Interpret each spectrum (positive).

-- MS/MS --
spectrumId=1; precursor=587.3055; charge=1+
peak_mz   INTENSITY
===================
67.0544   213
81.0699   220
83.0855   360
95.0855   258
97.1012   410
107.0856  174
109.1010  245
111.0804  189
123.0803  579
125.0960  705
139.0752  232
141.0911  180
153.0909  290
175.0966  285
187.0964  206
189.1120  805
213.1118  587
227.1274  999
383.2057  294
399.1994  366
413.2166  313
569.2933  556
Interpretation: Composition C29H47O12+; not identified further. It comes off at 328 s.
Annotated peaks: 569.2933 C29H45O11+ loss of H2O; 413.2166 C21H33O8+; 383.2057 C20H31O7+; 227.1274 C12H19O4+; 213.1118 C11H17O4+; 189.1120 C9H17O4+; 187.0964 C9H15O4+; 175.0966 C8H15O4+; 153.0909 C9H13O2+; 141.0911 C8H13O2+; 139.0752 C8H11O2+; 125.0960 C8H13O+; 123.0803 C8H11O+; 111.0804 C7H11O+; 109.1010 C8H13+; 107.0856 C8H11+; 97.1012 C7H13+; 95.0855 C7H11+; 83.0855 C6H11+; 81.0699 C6H9+; 67.0544 C5H7+

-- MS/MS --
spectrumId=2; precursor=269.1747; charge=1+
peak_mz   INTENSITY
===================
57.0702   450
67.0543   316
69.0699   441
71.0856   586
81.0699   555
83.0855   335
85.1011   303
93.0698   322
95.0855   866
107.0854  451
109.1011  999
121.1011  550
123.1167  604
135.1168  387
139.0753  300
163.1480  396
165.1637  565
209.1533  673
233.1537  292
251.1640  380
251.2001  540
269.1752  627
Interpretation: Composition C15H25O4+; not identified further. It comes off at 330 s.
Annotated peaks: 269.1752 precursor; 251.1640 C15H23O3+ loss of H2O; 233.1537 C15H21O2+ loss of 2 H2O; 209.1533 C13H21O2+ loss of C2H4O2; 165.1637 C12H21+; 163.1480 C12H19+; 139.0753 C8H11O2+; 135.1168 C10H15+; 123.1167 C9H15+; 121.1011 C9H13+; 109.1011 C8H13+; 107.0854 C8H11+; 95.0855 C7H11+; 93.0698 C7H9+; 85.1011 C6H13+; 83.0855 C6H11+; 81.0699 C6H9+; 71.0856 C5H11+; 69.0699 C5H9+; 67.0543 C5H7+; 57.0702 C4H9+

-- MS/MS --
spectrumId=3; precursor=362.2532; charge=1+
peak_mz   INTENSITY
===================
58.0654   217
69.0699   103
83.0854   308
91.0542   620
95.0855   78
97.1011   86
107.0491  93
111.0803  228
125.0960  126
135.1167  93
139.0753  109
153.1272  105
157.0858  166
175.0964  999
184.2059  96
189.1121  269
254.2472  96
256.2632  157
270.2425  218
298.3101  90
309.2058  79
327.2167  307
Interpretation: Composition C18H36NO6+; not identified further. It comes off at 333 s.
Annotated peaks: 327.2167 C18H31O5+ loss of H2O + NH3; 309.2058 C18H29O4+ loss of 2 H2O + NH3; 270.2425 C16H32NO2+ loss of C2H4O4; 256.2632 C16H34NO+; 254.2472 C16H32NO+; 189.1121 C9H17O4+; 184.2059 C12H26N+; 175.0964 C8H15O4+; 157.0858 C8H13O3+; 153.1272 C10H17O+; 139.0753 C8H11O2+; 135.1167 C10H15+; 125.0960 C8H13O+; 111.0803 C7H11O+; 107.0491 C7H7O+; 97.1011 C7H13+; 95.0855 C7H11+; 91.0542 C7H7+; 83.0854 C6H11+; 69.0699 C5H9+

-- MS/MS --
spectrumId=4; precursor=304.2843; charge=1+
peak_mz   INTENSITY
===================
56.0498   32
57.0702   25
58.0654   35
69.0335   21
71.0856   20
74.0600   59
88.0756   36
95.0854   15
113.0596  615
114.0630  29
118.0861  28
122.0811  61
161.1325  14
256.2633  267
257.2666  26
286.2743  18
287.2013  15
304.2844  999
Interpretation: Composition C17H38NO3+; not identified further. Class: Organonitrogen compounds. It comes off at 336 s.
Annotated peaks: 304.2844 precursor; 256.2633 C16H34NO+ loss of CH4O2; 122.0811 C4H12NO3+; 118.0861 C5H12NO2+; 113.0596 C6H9O2+; 88.0756 C4H10NO+; 74.0600 C3H8NO+; 58.0654 C3H8N+; 57.0702 C4H9+; 56.0498 C3H6N+

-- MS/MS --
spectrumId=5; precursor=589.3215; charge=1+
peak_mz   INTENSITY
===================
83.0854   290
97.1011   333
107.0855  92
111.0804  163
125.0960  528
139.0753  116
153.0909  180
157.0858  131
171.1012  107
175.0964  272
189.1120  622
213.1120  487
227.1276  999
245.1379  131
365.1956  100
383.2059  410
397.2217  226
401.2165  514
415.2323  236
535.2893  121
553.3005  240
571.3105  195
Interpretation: Composition C29H49O12+; not identified further. Class: Glycerolipids. It comes off at 336 s.
Annotated peaks: 571.3105 C29H47O11+ loss of H2O; 553.3005 C29H45O10+ loss of 2 H2O; 535.2893 C29H43O9+ loss of 3 H2O; 415.2323 C21H35O8+; 401.2165 C20H33O8+; 397.2217 C21H33O7+; 383.2059 C20H31O7+; 365.1956 C20H29O6+; 245.1379 C12H21O5+; 227.1276 C12H19O4+; 213.1120 C11H17O4+; 189.1120 C9H17O4+; 175.0964 C8H15O4+; 171.1012 C9H15O3+; 157.0858 C8H13O3+; 153.0909 C9H13O2+; 139.0753 C8H11O2+; 125.0960 C8H13O+; 111.0804 C7H11O+; 107.0855 C8H11+; 97.1011 C7H13+; 83.0854 C6H11+

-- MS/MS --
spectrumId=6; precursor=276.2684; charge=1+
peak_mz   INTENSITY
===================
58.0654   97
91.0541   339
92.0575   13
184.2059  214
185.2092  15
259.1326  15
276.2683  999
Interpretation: Composition C19H34N+; not identified further. Class: Benzene and substituted derivatives. It comes off at 338 s.
Annotated peaks: 276.2683 precursor; 184.2059 C12H26N+ loss of C7H8; 91.0541 C7H7+; 58.0654 C3H8N+

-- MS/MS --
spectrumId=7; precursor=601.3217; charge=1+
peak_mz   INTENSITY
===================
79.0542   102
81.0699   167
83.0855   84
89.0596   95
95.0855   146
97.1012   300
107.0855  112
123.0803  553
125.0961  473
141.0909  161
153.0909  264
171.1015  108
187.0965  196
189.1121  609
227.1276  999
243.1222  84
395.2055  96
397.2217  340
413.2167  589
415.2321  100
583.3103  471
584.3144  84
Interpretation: Ion C30H49O12+, likely [M+H]+ of C30H48O12; structure open. It comes off at 339 s.
Annotated peaks: 583.3103 C30H47O11+ loss of H2O; 415.2321 C21H35O8+; 413.2167 C21H33O8+; 397.2217 C21H33O7+; 395.2055 C21H31O7+; 243.1222 C12H19O5+; 227.1276 C12H19O4+; 189.1121 C9H17O4+; 187.0965 C9H15O4+; 171.1015 C9H15O3+; 153.0909 C9H13O2+; 141.0909 C8H13O2+; 125.0961 C8H13O+; 123.0803 C8H11O+; 107.0855 C8H11+; 97.1012 C7H13+; 95.0855 C7H11+; 89.0596 C4H9O2+; 83.0855 C6H11+; 81.0699 C6H9+; 79.0542 C6H7+

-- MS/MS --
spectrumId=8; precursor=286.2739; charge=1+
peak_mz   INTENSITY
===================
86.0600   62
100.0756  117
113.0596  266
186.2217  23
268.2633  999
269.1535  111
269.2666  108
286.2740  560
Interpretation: Ion C17H36NO2+, likely [M+H]+ of C17H35NO2; structure open. It comes off at 340 s.
Annotated peaks: 286.2740 precursor; 268.2633 C17H34NO+ loss of H2O; 113.0596 C6H9O2+; 100.0756 C5H10NO+; 86.0600 C4H8NO+

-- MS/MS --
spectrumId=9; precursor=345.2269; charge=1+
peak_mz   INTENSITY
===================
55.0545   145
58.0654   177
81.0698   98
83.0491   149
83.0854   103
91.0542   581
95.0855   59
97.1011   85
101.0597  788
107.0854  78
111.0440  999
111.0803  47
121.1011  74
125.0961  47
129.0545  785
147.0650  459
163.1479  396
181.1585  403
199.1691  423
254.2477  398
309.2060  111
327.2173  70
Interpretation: Ion C18H33O6+, likely [M+H]+ of C18H32O6; structure open. It comes off at 341 s.
Annotated peaks: 327.2173 C18H31O5+ loss of H2O; 309.2060 C18H29O4+ loss of 2 H2O; 199.1691 C12H23O2+; 181.1585 C12H21O+; 163.1479 C12H19+; 147.0650 C6H11O4+; 129.0545 C6H9O3+; 125.0961 C8H13O+; 121.1011 C9H13+; 111.0803 C7H11O+; 111.0440 C6H7O2+; 107.0854 C8H11+; 101.0597 C5H9O2+; 97.1011 C7H13+; 95.0855 C7H11+; 91.0542 C7H7+; 83.0854 C6H11+; 83.0491 C5H7O+; 81.0698 C6H9+; 55.0545 C4H7+
Chance of each structure for C18H32O6 [M+H]+: O=C(O)CCCCCCCCCCCOC(=O)CCCCC(=O)O (in silico) 12%; something else 88%

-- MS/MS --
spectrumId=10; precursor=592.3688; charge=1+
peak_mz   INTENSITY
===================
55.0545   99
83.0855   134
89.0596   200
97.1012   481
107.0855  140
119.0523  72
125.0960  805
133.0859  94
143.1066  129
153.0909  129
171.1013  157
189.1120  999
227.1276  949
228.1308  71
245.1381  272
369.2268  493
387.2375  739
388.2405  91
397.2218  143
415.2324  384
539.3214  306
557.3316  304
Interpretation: Ion C29H54NO11+, likely [M+NH4]+ of C29H50O11; structure open. It comes off at 341 s.
Annotated peaks: 557.3316 C29H49O10+ loss of H2O + NH3; 539.3214 C29H47O9+ loss of 2 H2O + NH3; 415.2324 C21H35O8+; 387.2375 C20H35O7+; 369.2268 C20H33O6+; 245.1381 C12H21O5+; 227.1276 C12H19O4+; 189.1120 C9H17O4+; 171.1013 C9H15O3+; 153.0909 C9H13O2+; 143.1066 C8H15O2+; 133.0859 C6H13O3+; 125.0960 C8H13O+; 107.0855 C8H11+; 97.1012 C7H13+; 89.0596 C4H9O2+; 83.0855 C6H11+; 55.0545 C4H7+

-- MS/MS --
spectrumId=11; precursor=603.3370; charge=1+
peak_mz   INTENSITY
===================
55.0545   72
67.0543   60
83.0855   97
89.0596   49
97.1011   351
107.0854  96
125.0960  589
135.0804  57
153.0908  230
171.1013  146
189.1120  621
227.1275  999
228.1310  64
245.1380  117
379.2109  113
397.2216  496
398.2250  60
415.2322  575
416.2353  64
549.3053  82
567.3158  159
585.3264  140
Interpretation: Composition C30H51O12+; not identified further. It comes off at 347 s.
Annotated peaks: 585.3264 C30H49O11+ loss of H2O; 567.3158 C30H47O10+ loss of 2 H2O; 549.3053 C30H45O9+ loss of 3 H2O; 415.2322 C21H35O8+; 397.2216 C21H33O7+; 379.2109 C21H31O6+; 245.1380 C12H21O5+; 227.1275 C12H19O4+; 189.1120 C9H17O4+; 171.1013 C9H15O3+; 153.0908 C9H13O2+; 135.0804 C9H11O+; 125.0960 C8H13O+; 107.0854 C8H11+; 97.1011 C7H13+; 89.0596 C4H9O2+; 83.0855 C6H11+; 67.0543 C5H7+; 55.0545 C4H7+

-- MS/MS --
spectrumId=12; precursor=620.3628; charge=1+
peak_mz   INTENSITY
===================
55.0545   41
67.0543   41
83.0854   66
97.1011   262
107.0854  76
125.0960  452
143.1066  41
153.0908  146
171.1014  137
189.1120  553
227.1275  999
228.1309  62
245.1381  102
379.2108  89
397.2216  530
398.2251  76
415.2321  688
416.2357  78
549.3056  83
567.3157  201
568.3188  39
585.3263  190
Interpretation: Tentative composition C30H54NO12+. It comes off at 348 s.
Annotated peaks: 585.3263 C30H49O11+ loss of H2O + NH3; 567.3157 C30H47O10+ loss of 2 H2O + NH3; 549.3056 C30H45O9+ loss of H9NO3; 415.2321 C21H35O8+; 397.2216 C21H33O7+; 245.1381 C12H21O5+; 227.1275 C12H19O4+; 189.1120 C9H17O4+; 171.1014 C9H15O3+; 153.0908 C9H13O2+; 143.1066 C8H15O2+; 125.0960 C8H13O+; 107.0854 C8H11+; 97.1011 C7H13+; 83.0854 C6H11+; 67.0543 C5H7+; 55.0545 C4H7+

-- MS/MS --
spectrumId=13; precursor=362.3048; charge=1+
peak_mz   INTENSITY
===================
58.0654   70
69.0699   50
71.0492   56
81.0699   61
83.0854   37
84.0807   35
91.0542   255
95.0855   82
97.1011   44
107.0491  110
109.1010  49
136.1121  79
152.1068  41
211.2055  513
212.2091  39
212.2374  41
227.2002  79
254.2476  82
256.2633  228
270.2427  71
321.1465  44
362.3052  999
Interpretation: Composition C23H40NO2+; not identified further. It comes off at 349 s.
Annotated peaks: 362.3052 precursor; 270.2427 C16H32NO2+ loss of C7H8; 256.2633 C16H34NO+; 254.2476 C16H32NO+; 227.2002 C14H27O2+; 212.2374 C14H30N+; 211.2055 C14H27O+; 152.1068 C9H14NO+; 136.1121 C9H14N+; 109.1010 C8H13+; 107.0491 C7H7O+; 97.1011 C7H13+; 95.0855 C7H11+; 91.0542 C7H7+; 84.0807 C5H10N+; 83.0854 C6H11+; 81.0699 C6H9+; 71.0492 C4H7O+; 69.0699 C5H9+; 58.0654 C3H8N+

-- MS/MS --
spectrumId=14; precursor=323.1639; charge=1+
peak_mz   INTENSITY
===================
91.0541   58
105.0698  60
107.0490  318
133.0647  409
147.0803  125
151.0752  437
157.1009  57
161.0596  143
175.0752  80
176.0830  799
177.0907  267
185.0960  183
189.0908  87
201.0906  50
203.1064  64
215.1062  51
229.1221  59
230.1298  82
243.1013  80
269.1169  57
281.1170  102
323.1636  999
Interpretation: Tentative composition C21H23O3+. Another ion of the same compound would help confirm this. It comes off at 349 s.
Annotated peaks: 323.1636 precursor; 281.1170 C18H17O3+ loss of C3H6; 269.1169 C17H17O3+ loss of C4H6; 243.1013 C15H15O3+ loss of C6H8; 230.1298 C15H18O2+•; 229.1221 C15H17O2+ loss of C6H6O; 215.1062 C14H15O2+; 203.1064 C13H15O2+; 201.0906 C13H13O2+; 189.0908 C12H13O2+; 185.0960 C13H13O+; 177.0907 C11H13O2+; 176.0830 C11H12O2+•; 175.0752 C11H11O2+; 161.0596 C10H9O2+; 157.1009 C12H13+; 151.0752 C9H11O2+; 147.0803 C10H11O+; 133.0647 C9H9O+; 107.0490 C7H7O+; 105.0698 C8H9+; 91.0541 C7H7+

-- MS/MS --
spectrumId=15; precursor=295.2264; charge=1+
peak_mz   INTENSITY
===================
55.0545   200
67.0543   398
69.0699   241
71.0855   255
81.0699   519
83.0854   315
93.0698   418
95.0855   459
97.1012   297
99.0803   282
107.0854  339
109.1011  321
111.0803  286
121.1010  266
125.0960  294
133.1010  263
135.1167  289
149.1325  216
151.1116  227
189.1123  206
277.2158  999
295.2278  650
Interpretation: Composition C18H31O3+; not identified further. It comes off at 349 s.
Annotated peaks: 295.2278 precursor; 277.2158 C18H29O2+ loss of H2O; 151.1116 C10H15O+; 149.1325 C11H17+; 135.1167 C10H15+; 133.1010 C10H13+; 125.0960 C8H13O+; 121.1010 C9H13+; 111.0803 C7H11O+; 109.1011 C8H13+; 107.0854 C8H11+; 99.0803 C6H11O+; 97.1012 C7H13+; 95.0855 C7H11+; 93.0698 C7H9+; 83.0854 C6H11+; 81.0699 C6H9+; 71.0855 C5H11+; 69.0699 C5H9+; 67.0543 C5H7+; 55.0545 C4H7+

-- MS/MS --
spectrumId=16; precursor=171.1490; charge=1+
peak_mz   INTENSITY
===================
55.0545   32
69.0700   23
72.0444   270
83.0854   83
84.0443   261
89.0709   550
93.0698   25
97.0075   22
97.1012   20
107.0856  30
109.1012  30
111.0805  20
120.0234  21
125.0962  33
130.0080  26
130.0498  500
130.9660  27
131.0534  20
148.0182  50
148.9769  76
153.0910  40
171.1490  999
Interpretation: Ion C9H19N2O+, likely [M+H]+ of C9H18N2O; structure open. It comes off at 349 s.
Annotated peaks: 171.1490 precursor; 125.0962 C8H13O+ loss of CH6N2; 109.1012 C8H13+ loss of CH6N2O; 107.0856 C8H11+ loss of CH8N2O; 93.0698 C7H9+ loss of C2H10N2O; 89.0709 C3H9N2O+ loss of C6H10; 84.0443 C4H6NO+ loss of C5H13N; 83.0854 C6H11+ loss of C3H8N2O; 72.0444 C3H6NO+ loss of C6H13N; 69.0700 C5H9+; 55.0545 C4H7+
Chance of each structure for C9H18N2O [M+H]+: 3-Cyclohexyl-1,1-dimethylurea, CN(C)C(=O)NC1CCCCC1 14%; something else 86%

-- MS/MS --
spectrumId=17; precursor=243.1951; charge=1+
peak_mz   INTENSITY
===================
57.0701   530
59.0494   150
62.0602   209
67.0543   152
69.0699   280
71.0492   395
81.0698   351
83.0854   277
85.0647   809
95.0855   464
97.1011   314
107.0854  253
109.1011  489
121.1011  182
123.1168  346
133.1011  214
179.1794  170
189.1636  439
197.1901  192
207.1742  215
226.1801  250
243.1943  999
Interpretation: Ion C14H27O3+, likely [M+H]+ of C14H26O3; structure open. It comes off at 350 s.
Annotated peaks: 243.1943 precursor; 207.1742 C14H23O+ loss of 2 H2O; 197.1901 C13H25O+ loss of CH2O2; 189.1636 C14H21+ loss of 3 H2O; 179.1794 C13H23+ loss of CH2O2 + H2O; 133.1011 C10H13+; 123.1168 C9H15+; 121.1011 C9H13+; 109.1011 C8H13+; 107.0854 C8H11+; 97.1011 C7H13+; 95.0855 C7H11+; 85.0647 C5H9O+; 83.0854 C6H11+; 81.0698 C6H9+; 71.0492 C4H7O+; 69.0699 C5H9+; 67.0543 C5H7+; 59.0494 C3H7O+; 57.0701 C4H9+
Chance of each structure for C14H26O3 [M+H]+: 10-keto myristic acid, CCCCC(=O)CCCCCCCCC(=O)O 11%; something else 89%

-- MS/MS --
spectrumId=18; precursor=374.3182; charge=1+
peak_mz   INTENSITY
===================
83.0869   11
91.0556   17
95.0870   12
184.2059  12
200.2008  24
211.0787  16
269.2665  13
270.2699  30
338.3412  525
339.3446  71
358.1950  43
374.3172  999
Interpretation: No annotation. It comes off at 351 s.

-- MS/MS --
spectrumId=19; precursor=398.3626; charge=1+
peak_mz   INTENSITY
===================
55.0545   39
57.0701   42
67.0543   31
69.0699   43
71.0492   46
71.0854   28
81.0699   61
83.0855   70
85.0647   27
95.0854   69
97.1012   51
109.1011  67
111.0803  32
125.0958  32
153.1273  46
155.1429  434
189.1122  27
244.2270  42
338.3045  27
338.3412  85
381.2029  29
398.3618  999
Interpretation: C24H48NO3+ fits the precursor and fragments; [M+H]+ of C24H47NO3. Structure not assigned. It comes off at 352 s.
Annotated peaks: 398.3618 precursor; 338.3412 C22H44NO+ loss of C2H4O2; 338.3045 C21H40NO2+ loss of C3H8O; 244.2270 C14H30NO2+; 155.1429 C10H19O+; 153.1273 C10H17O+; 125.0958 C8H13O+; 111.0803 C7H11O+; 109.1011 C8H13+; 97.1012 C7H13+; 95.0854 C7H11+; 85.0647 C5H9O+; 83.0855 C6H11+; 81.0699 C6H9+; 71.0854 C5H11+; 71.0492 C4H7O+; 69.0699 C5H9+; 67.0543 C5H7+; 57.0701 C4H9+; 55.0545 C4H7+

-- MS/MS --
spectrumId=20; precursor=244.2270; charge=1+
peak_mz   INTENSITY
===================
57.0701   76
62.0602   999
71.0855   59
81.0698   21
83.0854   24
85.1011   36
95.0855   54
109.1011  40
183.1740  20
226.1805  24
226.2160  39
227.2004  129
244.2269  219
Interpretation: Putatively N-lauroylethanolamine (C14H29NO2, [M+H]+): C(CCCC)CCCCCCC(=O)NCCO Shorthand NAE 12:0. Chain, branch and double-bond positions are not determined. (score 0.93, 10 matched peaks). It comes off at 353 s.
Annotated peaks: 244.2269 precursor; 227.2004 C14H27O2+ loss of NH3; 226.2160 C14H28NO+ loss of H2O; 183.1740 C12H23O+ loss of C2H7NO; 109.1011 C8H13+; 95.0855 C7H11+; 81.0698 C6H9+; 71.0855 C5H11+; 62.0602 C2H8NO+; 57.0701 C4H9+

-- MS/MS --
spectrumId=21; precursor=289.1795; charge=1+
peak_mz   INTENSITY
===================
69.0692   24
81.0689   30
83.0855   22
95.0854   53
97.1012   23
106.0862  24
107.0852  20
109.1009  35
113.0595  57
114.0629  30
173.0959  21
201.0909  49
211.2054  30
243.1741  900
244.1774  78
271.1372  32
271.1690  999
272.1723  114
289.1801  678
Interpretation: Ion C18H25O3+, likely [M+H]+ of C18H24O3; structure open. It comes off at 355 s.
Annotated peaks: 289.1801 precursor; 271.1690 C18H23O2+ loss of H2O; 243.1741 C17H23O+ loss of CH2O2; 201.0909 C13H13O2+ loss of C5H12O; 113.0595 C6H9O2+; 95.0854 C7H11+

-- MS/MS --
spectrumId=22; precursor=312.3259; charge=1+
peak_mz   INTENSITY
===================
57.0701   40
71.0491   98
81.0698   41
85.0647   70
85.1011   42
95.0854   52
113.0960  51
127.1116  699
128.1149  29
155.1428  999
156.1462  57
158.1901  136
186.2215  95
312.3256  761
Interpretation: Composition C20H42NO+; not identified further. It comes off at 355 s.
Annotated peaks: 312.3256 precursor; 186.2215 C12H28N+; 158.1901 C10H24N+; 155.1428 C10H19O+; 127.1116 C8H15O+; 113.0960 C7H13O+; 95.0854 C7H11+; 85.1011 C6H13+; 85.0647 C5H9O+; 81.0698 C6H9+; 71.0491 C4H7O+; 57.0701 C4H9+

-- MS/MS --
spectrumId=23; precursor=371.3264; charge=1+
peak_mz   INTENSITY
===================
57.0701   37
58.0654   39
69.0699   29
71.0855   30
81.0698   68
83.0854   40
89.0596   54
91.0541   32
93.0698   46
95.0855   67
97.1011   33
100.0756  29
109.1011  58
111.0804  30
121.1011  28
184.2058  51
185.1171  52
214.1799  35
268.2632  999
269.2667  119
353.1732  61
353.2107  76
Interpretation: [M]+ of C21H43N2O3. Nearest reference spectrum Myristamidopropyl betaine, CCCCCCCCCCCCCC(=O)NCCC[N+](C)(C)CC(=O)O; the fit is partial, so an isomer is as likely. Branching and double-bond position are not determined by this spectrum. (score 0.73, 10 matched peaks). It comes off at 356 s.
Annotated peaks: 268.2632 C17H34NO+; 109.1011 C8H13+; 95.0855 C7H11+; 83.0854 C6H11+; 81.0698 C6H9+; 71.0855 C5H11+; 69.0699 C5H9+; 57.0701 C4H9+

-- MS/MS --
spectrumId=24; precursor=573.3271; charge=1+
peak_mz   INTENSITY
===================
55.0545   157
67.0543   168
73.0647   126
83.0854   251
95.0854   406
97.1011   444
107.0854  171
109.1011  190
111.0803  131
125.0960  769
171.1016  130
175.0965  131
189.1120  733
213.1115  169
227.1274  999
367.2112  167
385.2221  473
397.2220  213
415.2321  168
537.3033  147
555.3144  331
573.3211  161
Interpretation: Precursor ion composition C29H49O11+; no structure assigned. It comes off at 357 s.
Annotated peaks: 573.3211 precursor; 555.3144 C29H47O10+ loss of H2O; 415.2321 C21H35O8+; 397.2220 C21H33O7+; 385.2221 C20H33O7+; 367.2112 C20H31O6+; 227.1274 C12H19O4+; 213.1115 C11H17O4+; 189.1120 C9H17O4+; 175.0965 C8H15O4+; 171.1016 C9H15O3+; 125.0960 C8H13O+; 111.0803 C7H11O+; 109.1011 C8H13+; 107.0854 C8H11+; 97.1011 C7H13+; 95.0854 C7H11+; 83.0854 C6H11+; 73.0647 C4H9O+; 67.0543 C5H7+; 55.0545 C4H7+

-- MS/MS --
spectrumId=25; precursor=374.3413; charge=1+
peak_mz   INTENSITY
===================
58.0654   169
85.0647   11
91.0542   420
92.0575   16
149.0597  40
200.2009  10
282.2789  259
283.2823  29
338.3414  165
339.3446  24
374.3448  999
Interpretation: Unassigned. It comes off at 357 s.

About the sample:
Source given for the study: built environment
MS platform: Q Exactive
Run details: material: plastic surface swab; extract: 50% ethanol; method: C18 positive ESI Q Exactive Plus; setting: research building; surface location: water_fountain
Study: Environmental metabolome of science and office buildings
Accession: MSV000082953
